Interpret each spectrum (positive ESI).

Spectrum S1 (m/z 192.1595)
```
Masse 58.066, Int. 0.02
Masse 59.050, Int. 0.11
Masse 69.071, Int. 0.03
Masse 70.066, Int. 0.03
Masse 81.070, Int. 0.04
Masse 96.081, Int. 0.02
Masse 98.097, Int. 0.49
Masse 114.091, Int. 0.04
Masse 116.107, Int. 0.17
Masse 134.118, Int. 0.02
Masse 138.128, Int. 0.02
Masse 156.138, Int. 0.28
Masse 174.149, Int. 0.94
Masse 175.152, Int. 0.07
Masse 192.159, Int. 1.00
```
Level 2: Triisopropanolamine | C9H21NO3 | [M+H]+ | CC(O)CN(CC(C)O)CC(C)O. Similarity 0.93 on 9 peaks. Retention time: 0.6 min.
Peaks:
59.050 C3H7O+
81.070 C6H9+
96.081 C6H10N+ (loss of C3H12O3)
98.097 C6H12N+ (loss of C3H10O3)
114.091 C6H12NO+ (loss of C3H10O2)
116.107 C6H14NO+ (loss of C3H8O2)
138.128 C9H16N+ (loss of 3 H2O)
156.138 C9H18NO+ (loss of 2 H2O)
174.149 C9H20NO2+ (loss of H2O)
192.159 precursor

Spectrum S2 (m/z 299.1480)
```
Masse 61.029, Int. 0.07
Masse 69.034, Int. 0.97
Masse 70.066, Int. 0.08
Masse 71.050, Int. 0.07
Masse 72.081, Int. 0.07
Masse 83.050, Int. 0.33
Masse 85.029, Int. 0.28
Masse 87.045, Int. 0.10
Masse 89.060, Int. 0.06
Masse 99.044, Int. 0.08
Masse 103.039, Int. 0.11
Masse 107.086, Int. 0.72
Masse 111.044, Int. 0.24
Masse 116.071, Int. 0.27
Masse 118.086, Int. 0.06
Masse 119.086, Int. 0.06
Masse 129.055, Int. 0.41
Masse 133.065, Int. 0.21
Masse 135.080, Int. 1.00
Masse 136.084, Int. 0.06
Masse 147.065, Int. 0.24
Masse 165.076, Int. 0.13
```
Likely formula C15H22O6 ([M+H]+, ion C15H23O6+). Retention time: 0.7 min.
Peaks:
61.029 C2H5O2+
69.034 C4H5O+
71.050 C4H7O+
83.050 C5H7O+
85.029 C4H5O2+
87.045 C4H7O2+
89.060 C4H9O2+
99.044 C5H7O2+
103.039 C4H7O3+
107.086 C8H11+
111.044 C6H7O2+
119.086 C9H11+
129.055 C6H9O3+
133.065 C9H9O+
135.080 C9H11O+
147.065 C6H11O4+
165.076 C6H13O5+
Structure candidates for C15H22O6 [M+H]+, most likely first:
Cc1ccc(C2OCC(O)C(C(O)C(O)CO)O2)cc1C: 0.14
Cc1ccc(C2OC(CO)C(O)C(C(O)CO)O2)cc1C: 0.11
Cc1ccc(C2OCC(O)C(C(O)C(O)CO)O2)c(C)c1: 0.05
other: 0.70

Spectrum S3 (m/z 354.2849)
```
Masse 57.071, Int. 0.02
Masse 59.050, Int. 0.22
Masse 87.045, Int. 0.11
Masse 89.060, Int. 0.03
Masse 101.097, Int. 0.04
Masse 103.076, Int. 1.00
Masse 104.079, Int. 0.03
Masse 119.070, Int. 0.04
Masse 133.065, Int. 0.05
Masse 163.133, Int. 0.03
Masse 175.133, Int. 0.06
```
Likely formula C17H36O6 ([M+NH4]+, ion C17H40NO6+). Retention time: 0.7 min.
Peaks:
59.050 C3H7O+
87.045 C4H7O2+
103.076 C5H11O2+
133.065 C9H9O+
175.133 C9H19O3+
Structure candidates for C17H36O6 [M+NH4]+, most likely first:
CCCCOCCOCCOCOCCOCCOCCCC: 0.42
other: 0.58

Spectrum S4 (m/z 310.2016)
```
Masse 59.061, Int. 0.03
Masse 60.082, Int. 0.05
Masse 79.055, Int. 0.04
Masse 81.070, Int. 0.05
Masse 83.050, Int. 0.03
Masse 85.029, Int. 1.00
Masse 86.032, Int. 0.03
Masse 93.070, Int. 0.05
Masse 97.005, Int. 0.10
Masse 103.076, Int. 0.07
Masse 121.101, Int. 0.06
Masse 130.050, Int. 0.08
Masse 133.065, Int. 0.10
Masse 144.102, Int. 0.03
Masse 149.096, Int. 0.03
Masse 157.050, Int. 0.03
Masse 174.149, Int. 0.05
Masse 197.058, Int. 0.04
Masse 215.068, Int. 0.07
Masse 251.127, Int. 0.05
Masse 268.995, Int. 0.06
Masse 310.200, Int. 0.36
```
Fragments are those of a acylcarnitine. Mass fits CAR 10:3, C17H27NO4, as [M+H]+. Retention time: 0.7 min.
Peaks:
60.082 C3H10N+
79.055 C6H7+
81.070 C6H9+
85.029 C4H5O2+
93.070 C7H9+
103.076 C5H11O2+
121.101 C9H13+
130.050 C5H8NO3+
133.065 C9H9O+
174.149 C9H20NO2+
251.127 C14H19O4+ (loss of C3H9N)
310.200 precursor

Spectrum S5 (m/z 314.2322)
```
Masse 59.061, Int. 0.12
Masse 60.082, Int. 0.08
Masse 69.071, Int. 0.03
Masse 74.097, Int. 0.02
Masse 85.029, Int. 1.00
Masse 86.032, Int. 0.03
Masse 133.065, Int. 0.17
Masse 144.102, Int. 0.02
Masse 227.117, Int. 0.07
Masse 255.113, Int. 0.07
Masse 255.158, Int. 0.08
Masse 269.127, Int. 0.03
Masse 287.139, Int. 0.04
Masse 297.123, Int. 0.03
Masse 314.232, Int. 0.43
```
Level 3: CAR 10:1 | C17H31NO4 | [M+H]+. Retention time: 0.8 min.
Peaks:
60.082 C3H10N+
85.029 C4H5O2+
133.065 C9H9O+
255.158 C14H23O4+ (loss of C3H9N)
314.232 precursor

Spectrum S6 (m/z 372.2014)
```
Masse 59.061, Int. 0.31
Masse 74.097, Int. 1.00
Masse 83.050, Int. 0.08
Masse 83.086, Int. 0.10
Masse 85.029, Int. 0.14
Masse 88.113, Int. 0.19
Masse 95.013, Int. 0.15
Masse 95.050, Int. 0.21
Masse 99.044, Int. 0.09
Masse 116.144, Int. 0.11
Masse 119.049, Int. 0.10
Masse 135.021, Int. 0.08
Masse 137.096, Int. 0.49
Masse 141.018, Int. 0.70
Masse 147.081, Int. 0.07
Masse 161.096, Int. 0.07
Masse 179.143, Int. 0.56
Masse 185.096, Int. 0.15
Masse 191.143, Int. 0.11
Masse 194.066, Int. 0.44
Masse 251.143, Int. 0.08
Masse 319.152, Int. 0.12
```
Ion formula C18H30NO7+; adduct and structure open. Retention time: 0.8 min.
Peaks:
83.050 C5H7O+
83.086 C6H11+
85.029 C4H5O2+
95.013 C5H3O2+
95.050 C6H7O+
99.044 C5H7O2+
119.049 C8H7O+
137.096 C9H13O+
141.018 C6H5O4+
147.081 C10H11O+
161.096 C11H13O+
179.143 C12H19O+
185.096 C13H13O+
191.143 C13H19O+
194.066 C6H12NO6+

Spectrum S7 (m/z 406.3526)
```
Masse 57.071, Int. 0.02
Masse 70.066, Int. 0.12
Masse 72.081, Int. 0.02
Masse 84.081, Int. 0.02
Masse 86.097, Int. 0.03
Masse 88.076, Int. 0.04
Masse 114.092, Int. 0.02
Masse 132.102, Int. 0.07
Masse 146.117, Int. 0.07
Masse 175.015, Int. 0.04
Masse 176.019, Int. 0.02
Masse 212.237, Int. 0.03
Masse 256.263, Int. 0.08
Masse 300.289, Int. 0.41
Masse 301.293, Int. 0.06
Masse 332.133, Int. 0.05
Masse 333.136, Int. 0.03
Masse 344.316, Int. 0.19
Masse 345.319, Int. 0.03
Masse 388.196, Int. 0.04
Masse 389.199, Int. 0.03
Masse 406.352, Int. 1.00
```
Ion formula C22H48NO5+; adduct and structure open. Retention time: 0.9 min.
Peaks:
57.071 C4H9+
70.066 C4H8N+
72.081 C4H10N+
84.081 C5H10N+
86.097 C5H12N+
88.076 C4H10NO+
114.092 C6H12NO+
132.102 C6H14NO2+
146.117 C7H16NO2+
212.237 C14H30N+
256.263 C16H34NO+
300.289 C18H38NO2+
344.316 C20H42NO3+ (loss of C2H6O2)
406.352 precursor

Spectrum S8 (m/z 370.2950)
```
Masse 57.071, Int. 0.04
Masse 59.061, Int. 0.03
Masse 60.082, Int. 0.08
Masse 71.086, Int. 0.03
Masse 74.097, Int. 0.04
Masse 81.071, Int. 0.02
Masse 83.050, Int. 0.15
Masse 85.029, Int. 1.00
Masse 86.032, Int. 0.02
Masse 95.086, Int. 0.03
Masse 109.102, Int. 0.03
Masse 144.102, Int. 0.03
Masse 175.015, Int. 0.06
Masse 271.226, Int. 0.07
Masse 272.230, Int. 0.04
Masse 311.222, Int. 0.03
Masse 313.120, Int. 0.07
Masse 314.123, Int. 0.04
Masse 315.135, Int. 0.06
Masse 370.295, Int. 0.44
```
Lipid: CAR 14:1 (C21H39NO4, [M+H]+). Retention time: 1.0 min.
Peaks:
57.071 C4H9+
60.082 C3H10N+
74.097 C4H12N+
83.050 C5H7O+
85.029 C4H5O2+
271.226 C16H31O3+ (loss of C5H9NO)
370.295 precursor

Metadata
Source: Homo sapiens
Extract: chloroform/methanol (2:1)
Material: plasma
Title: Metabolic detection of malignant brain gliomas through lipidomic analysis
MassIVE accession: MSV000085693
